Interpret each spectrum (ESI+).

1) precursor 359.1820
- INTENSE (30-100%): 134.0969 [C9H12N+] 323.1611 [C16H23N2O5+ loss of 2 H2O] 359.1823 [C16H27N2O7+ precursor]
- MODERATE (10-30%): 85.0292 [C4H5O2+] 135.1003 162.0918 [C10H12NO+] 305.1504 [C16H21N2O4+ loss of 3 H2O] 341.1717 [C16H25N2O6+ loss of H2O]
- FAINT (0-10%): 72.0816 [C4H10N+] 161.1075 [C10H13N2+] 163.0606 [C6H11O5+] 257.1291 [C15H17N2O2+] 324.1639 342.1758
What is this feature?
C16H27N2O7+; most likely C16H26N2O7 as [M+H]+. No structure assigned. RT = 3.1 min.
Chance of each structure for C16H26N2O7 [M+H]+: O=Cc1ccc(CO)n1CCCCNCC(=O)C(O)C(O)C(O)CO (in silico) 15%; something else 85%

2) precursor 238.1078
- INTENSE (30-100%): 132.0813 [C9H10N+] 178.0868 [C10H12NO2+ loss of C2H4O2] 192.1025 [C11H14NO2+ loss of CH2O2] 238.1074 [C12H16NO4+ precursor]
- MODERATE (10-30%): 70.0660 [C4H8N+] 87.0448 [C4H7O2+] 89.0605 [C4H9O2+] 107.0499 [C7H7O+] 133.0854 174.0920 [C11H12NO+ loss of CH2O2 + H2O] 179.0707 [C10H11O3+ loss of C2H5NO] 220.0999
- FAINT (0-10%): 72.0814 [C4H10N+] 193.1075
Which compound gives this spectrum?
Composition C12H16NO4+; not identified further. RT = 3.1 min

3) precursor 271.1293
- INTENSE (30-100%): 81.0343 [C5H5O+] 136.0624 137.0602 [C8H9O2+] 162.0919 [C10H12NO+] 205.0980 [C11H13N2O2+ loss of CH6O3] 210.1131 [C11H16NO3+ loss of CH3NO2] 254.1030 [C12H16NO5+ loss of NH3] 271.1299 [C12H19N2O5+ precursor]
- MODERATE (10-30%): 94.0658 [C6H8N+] 137.0712 [C7H9N2O+] 138.0920 [C8H12NO+] 182.0818 [C9H12NO3+ loss of C3H7NO2] 192.1029 [C11H14NO2+ loss of CH5NO3] 253.1199 [C12H17N2O4+ loss of H2O]
Identity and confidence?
Composition C12H19N2O5+; not identified further. RT = 3.1 min

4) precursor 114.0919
- INTENSE (30-100%): 114.0919 [C6H12NO+ precursor]
- FAINT (0-10%): 55.0187 [C3H3O+ loss of C3H9N] 68.0504 [C4H6N+ loss of C2H6O] 69.0343 [C4H5O+ loss of C2H7N] 69.0708 [C5H9+ loss of CH3NO] 70.0660 [C4H8N+ loss of C2H4O] 72.0816 [C4H10N+ loss of C2H2O] 79.0550 [C6H7+ loss of H2O + NH3] 86.0608 [C4H8NO+ loss of C2H4] 87.0448 96.0453 96.0814 [C6H10N+ loss of H2O] 97.0292 97.0654 [C6H9O+ loss of NH3]
Annotation?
Composition C6H12NO+; not identified further. RT = 3.1 min

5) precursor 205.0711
- INTENSE (30-100%): 69.0344 [C4H5O+] 81.0343 [C5H5O+] 85.0292 [C4H5O2+] 97.0292 [C5H5O2+]
- MODERATE (10-30%): 99.0447 [C5H7O2+] 107.0498 [C7H7O+ loss of CH6O5] 108.0453 109.0290 [C6H5O2+ loss of C2H8O4] 116.0535 127.0395 [C6H7O3+ loss of C2H6O3] 149.0238 159.0808 187.0900 188.0711
Which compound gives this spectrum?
Composition C8H13O6+; not identified further. RT = 3.1 min

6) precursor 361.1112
- INTENSE (30-100%): 361.1115 [C13H22NaO10+ precursor]
- MODERATE (10-30%): 317.1215 [C12H22NaO8+ loss of CO2]
- FAINT (0-10%): 113.0578 [C4H10NaO2+] 227.0535 [C8H12NaO6+] 275.1110 [C10H20NaO7+ loss of C3H2O3] 318.1245
Annotation?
C13H22NaO10+; most likely C13H22O10 as [M+Na]+. No structure assigned. RT = 3.1 min

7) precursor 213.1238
- INTENSE (30-100%): 135.0922 [C8H11N2+ loss of C2H6O3] 149.1078 [C9H13N2+ loss of CH2O2 + H2O] 177.1028 [C10H13N2O+ loss of 2 H2O] 195.1134 [C10H15N2O2+ loss of H2O] 213.1240 [C10H17N2O3+ precursor]
- MODERATE (10-30%): 125.0603 [C7H9O2+ loss of C3H8N2O] 151.0395 178.1065
- FAINT (0-10%): 61.0294 [C2H5O2+] 136.0958 147.0921 [C9H11N2+ loss of CH6O3] 151.0871 [C8H11N2O+ loss of C2H6O2] 165.0552 196.1166
Which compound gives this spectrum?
C10H17N2O3+; most likely C10H16N2O3 as [M+H]+. No structure assigned. RT = 3.1 min

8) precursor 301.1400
- INTENSE (30-100%): 96.0815 [C6H10N+] 108.0815 [C7H10N+] 240.1238 [C12H18NO4+ loss of CH3NO2] 283.1299 [C13H19N2O5+ loss of H2O] 301.1421 [C13H21N2O6+ precursor]
- MODERATE (10-30%): 81.0343 [C5H5O+] 134.0969 [C9H12N+] 174.0919 [C11H12NO+] 202.0867 [C12H12NO2+ loss of CH9NO4] 204.1025 [C12H14NO2+ loss of CH7NO4] 222.1136 [C12H16NO3+ loss of CH5NO3] 230.0819 [C13H12NO3+ loss of H9NO3] 241.1273 247.1089 [C13H15N2O3+ loss of 3 H2O]
Best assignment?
C13H21N2O6+; most likely C13H20N2O6 as [M+H]+. No structure assigned. RT = 3.1 min

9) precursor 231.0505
- INTENSE (30-100%): 69.0344 [C4H5O+] 81.0343 [C5H5O+] 85.0292 [C4H5O2+] 127.0396 [C6H7O3+]
- MODERATE (10-30%): 84.0816 87.0085 [C3H3O3+] 97.0292 [C5H5O2+] 99.0449 [C5H7O2+] 109.0291 [C6H5O2+] 151.0756
- FAINT (0-10%): 71.0500 [C4H7O+] 86.0608 105.0189 [C3H5O4+] 215.0920
What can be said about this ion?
The ion is best explained as C9H11O7+. RT = 3.1 min

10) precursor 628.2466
- INTENSE (30-100%): 85.0292 [C4H5O2+] 107.0498 [C7H7O+] 145.0499 [C6H9O4+] 163.0605 [C6H11O5+] 325.1140 [C12H21O10+]
- MODERATE (10-30%): 91.0398 [C3H7O3+] 127.0395 [C6H7O3+]
- FAINT (0-10%): 61.0292 [C2H5O2+] 69.0343 [C4H5O+] 97.0291 [C5H5O2+] 108.0530 109.0290 [C6H5O2+] 164.0640 326.1161
Annotation?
C25H42NO17+; most likely C25H38O17 as [M+NH4]+. No structure assigned. Class: Organooxygen compounds. RT = 3.1 min

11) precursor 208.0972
- INTENSE (30-100%): 98.0608 [C5H8NO+] 111.0446 [C6H7O2+ loss of C5H7NO] 121.0654 [C8H9O+ loss of C3H5NO2] 124.0762 [C7H10NO+ loss of C4H4O2] 137.0601 [C8H9O2+ loss of C3H5NO] 162.0917 [C10H12NO+ loss of CH2O2] 180.0662 [C9H10NO3+ loss of C2H4] 191.0826 208.0974 [C11H14NO3+ precursor]
- MODERATE (10-30%): 108.0816 [C7H10N+] 120.0813 [C8H10N+ loss of C3H4O3] 190.0863 [C11H12NO2+ loss of H2O] 191.1193 192.1019
Annotation?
Composition C11H14NO3+; not identified further. RT = 3.2 min.
Chance of each structure for C11H15NO4 [M+H-H2O]+: O=C(O)C1CCCN1Cc1ccc(CO)o1 10%; something else 90%

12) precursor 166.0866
- INTENSE (30-100%): 84.9604 108.0450 [C6H6NO+ loss of C3H6O] 120.0813 [C8H10N+ loss of CH2O2] 121.0652 [C8H9O+ loss of CH3NO] 121.0764 125.0713 148.0760 [C9H10NO+ loss of H2O] 149.0706 149.1075 166.0867 [C9H12NO2+ precursor]
- MODERATE (10-30%): 120.9814 123.0445 [C7H7O2+ loss of C2H5N] 126.0554 [C6H8NO2+ loss of C3H4] 138.0553 [C7H8NO2+ loss of C2H4]
Best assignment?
C9H12NO2+; most likely C9H11NO2 as [M+H]+. No structure assigned. RT = 3.2 min.
Chance of each structure: Corbadrine, CC(N)C(O)c1ccc(O)c(O)c1 as [M+H-H2O]+ 10%; 5-(3-Pyridyl)-2-hydroxytetrahydrofuran, OC1CCC(c2cccnc2)O1 as [M+H]+ 7%; something else 83%

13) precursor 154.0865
- INTENSE (30-100%): 126.0555 [C6H8NO2+ loss of C2H4] 136.0761 [C8H10NO+ loss of H2O] 137.0713 154.0867 [C8H12NO2+ precursor]
- MODERATE (10-30%): 67.0551 [C5H7+ loss of C3H5NO2] 80.0503 [C5H6N+ loss of C3H6O2] 81.0706 [C6H9+ loss of C2H3NO2] 91.0549 [C7H7+ loss of CH5NO2] 108.0451 [C6H6NO+ loss of C2H6O] 108.0815 [C7H10N+ loss of CH2O2] 109.0290 [C6H5O2+ loss of C2H7N] 109.0653 [C7H9O+ loss of CH3NO] 112.0763 [C6H10NO+ loss of C2H2O] 137.0600 [C8H9O2+ loss of NH3]
What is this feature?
Composition C8H12NO2+; not identified further. RT = 3.2 min

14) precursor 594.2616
- INTENSE (30-100%): 85.0292 [C4H5O2+] 127.0394 [C6H7O3+] 145.0501 [C6H9O4+] 163.0606 [C6H11O5+] 325.1140 [C12H21O10+]
- MODERATE (10-30%): 69.0342 [C4H5O+] 81.0340 [C5H5O+] 91.0394 [C3H7O3+] 97.0289 [C5H5O2+] 109.0289 [C6H5O2+] 187.0603 [C8H11O5+] 253.1286 [C10H21O7+]
- FAINT (0-10%): 84.0814 316.0448
What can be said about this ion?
C22H44NO17+; most likely C22H40O17 as [M+NH4]+. No structure assigned. RT = 3.2 min

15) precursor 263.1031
- INTENSE (30-100%): 127.0507 [C5H7N2O2+] 137.0602 [C8H9O2+]
- MODERATE (10-30%): 81.0456 [C4H5N2+] 85.0290 [C4H5O2+] 107.0497 [C7H7O+] 138.0636 246.0753
- FAINT (0-10%): 69.0342 [C4H5O+] 97.0291 [C5H5O2+] 147.0555 [C8H7N2O+] 158.0814 [C7H12NO3+]
Annotation?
C13H15N2O4+; most likely C13H14N2O4 as [M+H]+. No structure assigned. RT = 3.2 min

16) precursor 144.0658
- INTENSE (30-100%): 85.0292 [C4H5O2+ loss of C2H5NO] 98.0608 [C5H8NO+ loss of CH2O2] 98.0971 99.0448 [C5H7O2+ loss of CH3NO] 144.0660 [C6H10NO3+ precursor]
- MODERATE (10-30%): 69.0344 [C4H5O+ loss of C2H5NO2] 70.0660 [C4H8N+ loss of C2H2O3] 71.0500 [C4H7O+ loss of C2H3NO2] 74.0609 [C3H8NO+ loss of C3H2O2] 85.0656 [C5H9O+ loss of CHNO2] 97.0292 [C5H5O2+ loss of CH5NO] 102.0556 [C4H8NO2+ loss of C2H2O] 126.0555 [C6H8NO2+ loss of H2O] 127.0395 [C6H7O3+ loss of NH3]
Best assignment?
Composition C6H10NO3+; not identified further. RT = 3.2 min

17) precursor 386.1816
- INTENSE (30-100%): 160.1125 [C11H14N+] 178.1232 [C11H16NO+] 224.1287 [C12H18NO3+] 386.1825 [C18H28NO8+ precursor]
- MODERATE (10-30%): 85.0292 [C4H5O2+] 120.0814 [C8H10N+] 206.1182 [C12H16NO2+] 225.1322
- FAINT (0-10%): 69.0343 [C4H5O+] 70.0660 [C4H8N+] 97.0292 [C5H5O2+] 105.0706 [C8H9+] 161.1162 179.1265
What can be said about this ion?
C18H28NO8+; most likely C18H27NO8 as [M+H]+. No structure assigned. Class: Carboxylic acids and derivatives. RT = 3.2 min.
Chance of each structure for C18H27NO8 [M+H]+: CC(CNC(Cc1ccccc1)C(=O)O)OC1OC(CO)C(O)C(O)C1O (in silico) 21%; something else 79%

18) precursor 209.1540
- INTENSE (30-100%): 83.0499 [C5H7O+] 83.0863 [C6H11+] 107.0862 [C8H11+] 121.0654 [C8H9O+ loss of C5H12O] 121.1018 [C9H13+ loss of C4H8O2] 151.1122 [C10H15O+ loss of C3H6O] 167.1435 [C11H19O+ loss of C2H2O] 209.1534 [C13H21O2+ precursor]
- MODERATE (10-30%): 55.0552 [C4H7+] 93.0706 [C7H9+] 95.0499 [C6H7O+] 164.0710 192.0658 192.1019
What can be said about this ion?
The ion is best explained as C13H21O2+. RT = 3.2 min

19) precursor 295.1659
- INTENSE (30-100%): 107.0497 [C7H7O+] 172.0973 [C8H14NO3+] 189.1239 [C8H17N2O3+]
- MODERATE (10-30%): 72.0816 [C4H10N+] 88.0764 [C4H10NO+] 137.0602 [C8H9O2+] 154.0864 [C8H12NO2+] 184.0198 295.1658 [C15H23N2O4+ precursor]
- FAINT (0-10%): 85.0289 [C4H5O2+] 108.0530 190.1260 240.0830 278.1020
Identity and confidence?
C15H23N2O4+; most likely C15H22N2O4 as [M+H]+. No structure assigned. RT = 3.3 min.
Chance of each structure for C15H22N2O4 [M+H]+: CN(C)C1C2OCC(O2)C(NCc2ccccc2O)C1O (in silico) 12%; something else 88%

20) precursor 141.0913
- INTENSE (30-100%): 97.0655 [C6H9O+ loss of C2H4O]
- MODERATE (10-30%): 98.0688
- FAINT (0-10%): 55.0188 [C3H3O+ loss of C5H10O] 71.0499 [C4H7O+ loss of C4H6O] 96.0451 96.0816 100.0764 124.0399 124.0762 141.0914 [C8H13O2+ precursor]
What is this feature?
Composition C8H13O2+; not identified further. RT = 3.3 min

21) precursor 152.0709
- INTENSE (30-100%): 95.0499 [C6H7O+ loss of C2H3NO] 108.0450 [C6H6NO+ loss of C2H4O] 125.0715 152.0709 [C8H10NO2+ precursor]
- MODERATE (10-30%): 79.0550 [C6H7+ loss of C2H3NO2] 107.0499 [C7H7O+ loss of CH3NO] 107.0608 110.0608 [C6H8NO+ loss of C2H2O] 111.0560 124.0763 [C7H10NO+ loss of CO] 126.0554 [C6H8NO2+ loss of C2H2] 134.0605 [C8H8NO+ loss of H2O] 135.0555 135.0919
What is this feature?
Composition C8H10NO2+; not identified further. May be an in-source fragment. RT = 3.3 min

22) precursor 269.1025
- INTENSE (30-100%): 107.0498 [C7H7O+]
- MODERATE (10-30%): 72.0816 108.0529
- FAINT (0-10%): 137.0602 [C8H9O2+] 182.1182 252.0872 253.1918
What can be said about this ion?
Composition C13H17O6+; not identified further. RT = 3.3 min

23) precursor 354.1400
- INTENSE (30-100%): 85.0292 [C4H5O2+] 87.0084 [C3H3O3+] 97.0291 [C5H5O2+] 105.0189 [C3H5O4+] 109.0290 [C6H5O2+] 127.0395 [C6H7O3+] 145.0500 [C6H9O4+] 231.0506
- MODERATE (10-30%): 69.0343 [C4H5O+] 81.0342 [C5H5O+] 99.0447 [C5H7O2+] 159.0292 [C6H7O5+] 249.0614 [C9H13O8+] 301.0927 [C13H17O8+ loss of 2 H2O + NH3]
Annotation?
C13H24NO10+; most likely C13H20O10 as [M+NH4]+. No structure assigned. RT = 3.4 min

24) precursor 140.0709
- INTENSE (30-100%): 94.0658 [C6H8N+ loss of CH2O2] 95.0499 [C6H7O+ loss of CH3NO] 97.0655 [C6H9O+ loss of HNCO] 112.0399 [C5H6NO2+ loss of C2H4] 122.0606 [C7H8NO+ loss of H2O] 140.0709 [C7H10NO2+ precursor]
- MODERATE (10-30%): 67.0551 [C5H7+ loss of C2H3NO2] 69.0343 [C4H5O+ loss of C3H5NO] 71.0500 [C4H7O+ loss of C3H3NO] 81.0343 [C5H5O+ loss of C2H5NO] 95.0863 112.0763 [C6H10NO+ loss of CO] 123.0446 [C7H7O2+ loss of NH3] 123.0557
Which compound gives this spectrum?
Composition C7H10NO2+; not identified further. RT = 3.4 min

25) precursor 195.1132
- INTENSE (30-100%): 150.0554 [C8H8NO2+ loss of C2H7N] 195.1134 [C10H15N2O2+ precursor]
- MODERATE (10-30%): 109.0767 [C6H9N2+ loss of C4H6O2] 177.1028 [C10H13N2O+ loss of H2O] 178.0504
- FAINT (0-10%): 69.0343 [C4H5O+] 84.0815 [C5H10N+] 87.0448 [C4H7O2+] 107.0498 [C7H7O+ loss of C3H8N2O] 140.0347 150.0912 [C9H12NO+ loss of CH3NO] 151.0589 178.0866 [C10H12NO2+ loss of NH3] 179.0537
What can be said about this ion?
C10H15N2O2+; most likely C10H14N2O2 as [M+H]+. No structure assigned. RT = 3.4 min

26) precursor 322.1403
- INTENSE (30-100%): 232.1088 [C12H14N3O2+ loss of C3H6O3] 244.1087 [C13H14N3O2+ loss of C2H6O3] 262.1194 [C13H16N3O3+ loss of C2H4O2] 322.1407 [C15H20N3O5+ precursor]
- MODERATE (10-30%): 215.1060 [C12H13N3O+•] 216.1138 [C12H14N3O+] 263.1225 286.1196 [C15H16N3O3+ loss of 2 H2O] 304.1301 [C15H18N3O4+ loss of H2O]
- FAINT (0-10%): 146.0714 [C8H8N3+] 233.1127 245.1117 258.1243 [C14H16N3O2+ loss of CH2O2 + H2O] 268.1090 [C15H14N3O2+ loss of 3 H2O]
What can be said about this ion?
C15H20N3O5+; most likely C15H19N3O5 as [M+H]+. No structure assigned. RT = 3.5 min

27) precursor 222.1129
- INTENSE (30-100%): 176.1076 [C11H14NO+ loss of CH2O2]
- MODERATE (10-30%): 107.0498 [C7H7O+] 119.0736 [C8H9N+•] 158.0969 [C11H12N+ loss of CH2O2 + H2O] 177.1113 222.1134 [C12H16NO3+ precursor]
- FAINT (0-10%): 58.0660 [C3H8N+] 91.0549 [C7H7+] 119.0499 [C8H7O+] 135.0444 [C8H7O2+ loss of C4H9NO] 159.0810 [C11H11O+ loss of CH5NO2] 178.1229 [C11H16NO+ loss of CO2] 204.1019
What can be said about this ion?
Composition C12H16NO3+; not identified further. RT = 3.5 min

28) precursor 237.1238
- INTENSE (30-100%): 107.0498 [C7H7O+] 123.0559 [C6H7N2O+] 237.1239 [C12H17N2O3+ precursor]
- MODERATE (10-30%): 114.0919 [C6H12NO+] 132.1134 192.1026 [C11H14NO2+ loss of CH3NO] 220.0973 [C12H14NO3+ loss of NH3]
- FAINT (0-10%): 69.0708 [C5H9+] 73.0293 [C3H5O2+] 87.0449 [C4H7O2+] 146.0969 [C10H12N+ loss of C2H5NO3] 176.0706 [C10H10NO2+ loss of C2H7NO] 220.1329 221.0933 [C11H13N2O3+ loss of CH4]
What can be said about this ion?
Composition C12H17N2O3+; not identified further. RT = 3.5 min

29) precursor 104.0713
- INTENSE (30-100%): 86.0608 [C4H8NO+ loss of H2O] 87.0448 [C4H7O2+ loss of NH3]
- MODERATE (10-30%): 58.0660 [C3H8N+ loss of CH2O2] 60.0817 [C3H10N+ loss of CO2] 69.0343 [C4H5O+ loss of H2O + NH3] 104.0713 [C4H10NO2+ precursor]
- FAINT (0-10%): 79.0550 87.0083 88.0481
Which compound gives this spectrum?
C4H10NO2+; most likely C4H9NO2 as [M+H]+. No structure assigned. RT = 3.5 min.
Chance of each structure for C4H9NO2 [M+H]+: gamma-Aminobutyric acid, NCCCC(=O)O 36%; something else 64%

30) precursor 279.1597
- INTENSE (30-100%): 149.0238 [C8H5O3+]
- MODERATE (10-30%): 57.0709 [C4H9+] 116.0713 136.0762 150.0273 215.1396
- FAINT (0-10%): 56.0504 70.0659 74.0609 141.1028 169.1339 233.1330 262.1053
Identity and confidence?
C16H23O4+; most likely C16H22O4 as [M+H]+. No structure assigned. Class: Benzene and substituted derivatives. RT = 3.6 min.
Chance of each structure for C16H22O4 [M+H]+: Octyl hydrogen phthalate, CCCCCCCCOC(=O)c1ccccc1C(=O)O 22%; Dibutyl phthalate, CCCCOC(=O)c1ccccc1C(=O)OCCCC 11%; Diisobutyl phthalate, CC(C)COC(=O)c1ccccc1C(=O)OCC(C)C 10%; something else 57%

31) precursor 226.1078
- INTENSE (30-100%): 96.0815 [C6H10N+] 100.1127 124.0762 [C7H10NO+] 142.0502 [C6H8NO3+ loss of C5H8O] 148.0760 [C9H10NO+ loss of C2H6O3] 162.0918 [C10H12NO+ loss of CH2O2 + H2O] 176.0710 [C10H10NO2+ loss of CH6O2] 208.0974 [C11H14NO3+ loss of H2O] 226.1085 [C11H16NO4+ precursor]
- MODERATE (10-30%): 58.0660 [C3H8N+] 86.0971 [C5H12N+] 114.9619 120.0812 [C8H10N+] 133.0527 [C8H7NO+•]
What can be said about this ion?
C11H16NO4+; most likely C11H15NO4 as [M+H]+. No structure assigned. RT = 3.6 min

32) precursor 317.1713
- INTENSE (30-100%): 70.0660 [C4H8N+] 83.0498 [C5H7O+] 84.0450 [C4H6NO+] 86.0972 [C5H12N+] 88.0399 [C3H6NO2+] 107.0499 [C7H7O+] 111.0446 [C6H7O2+] 126.0555 [C6H8NO2+] 129.1027 [C6H13N2O+] 137.0599 [C8H9O2+] 171.1133 [C8H15N2O2+] 272.1508 [C13H22NO5+ loss of CH3NO] 290.1276 300.1082
Which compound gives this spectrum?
Composition C14H25N2O6+; not identified further. RT = 3.6 min

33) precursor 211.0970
- INTENSE (30-100%): 137.0601 [C8H9O2+ loss of C3H6O2]
- MODERATE (10-30%): 98.0607 138.0638 166.0868 194.0817
- FAINT (0-10%): 91.0550 [C7H7+] 125.0966 [C8H13O+ loss of C3H2O3] 138.0918 147.0446 [C9H7O2+ loss of C2H8O2] 148.0761 151.0761 [C9H11O2+ loss of C2H4O2] 152.0706 179.0706 [C10H11O3+ loss of CH4O] 211.0990 [C11H15O4+ precursor]
What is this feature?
C11H15O4+; most likely C11H14O4 as [M+H]+. No structure assigned. RT = 3.6 min.
Chance of each structure for C11H14O4 [M+H]+: COC(=O)CCc1ccc(O)c(OC)c1 14%; something else 86%

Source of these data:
Species: Cyrtopodium glutiniferum
Instrument: Q Exactive Plus
Study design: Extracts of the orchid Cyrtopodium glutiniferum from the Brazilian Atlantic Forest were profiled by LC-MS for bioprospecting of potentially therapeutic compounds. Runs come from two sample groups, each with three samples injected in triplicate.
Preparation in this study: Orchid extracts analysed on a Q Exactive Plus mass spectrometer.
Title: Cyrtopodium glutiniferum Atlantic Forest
